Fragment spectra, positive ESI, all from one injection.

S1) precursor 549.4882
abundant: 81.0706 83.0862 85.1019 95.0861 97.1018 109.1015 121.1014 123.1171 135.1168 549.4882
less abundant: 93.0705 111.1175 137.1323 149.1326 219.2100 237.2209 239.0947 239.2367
Ion C35H65O4+, likely [M+H-H2O]+ of C35H66O5; structure open. Class: Glycerolipids. RT = 19.5 min

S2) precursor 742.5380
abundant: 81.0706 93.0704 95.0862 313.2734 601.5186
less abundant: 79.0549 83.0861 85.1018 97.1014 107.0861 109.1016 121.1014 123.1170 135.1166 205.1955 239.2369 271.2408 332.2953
Peaks explained: 95.0862 C7H11+, 93.0704 C7H9+, 81.0706 C6H9+. PE 36:3, C41H76NO8P, [M+H]+; phosphatidylethanolamine by its class-specific fragments. RT = 19.5 min

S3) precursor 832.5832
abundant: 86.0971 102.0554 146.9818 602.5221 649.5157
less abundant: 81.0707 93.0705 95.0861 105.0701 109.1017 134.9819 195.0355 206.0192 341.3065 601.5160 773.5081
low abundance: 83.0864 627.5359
C46H84NNaO8P+ fits the precursor and fragments; [M+Na]+ of C46H84NO8P. Structure not assigned. RT = 19.5 min

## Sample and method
Organism or sample type: Homo sapiens
MS platform: Exactive (Thermo Scientific)
Study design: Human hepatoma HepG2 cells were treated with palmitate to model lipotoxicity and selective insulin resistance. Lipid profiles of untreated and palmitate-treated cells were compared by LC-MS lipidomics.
Run details: material: hepatoma cells; treatment: palmitate; strain: HepG2; extract: chloroform/methanol
Study: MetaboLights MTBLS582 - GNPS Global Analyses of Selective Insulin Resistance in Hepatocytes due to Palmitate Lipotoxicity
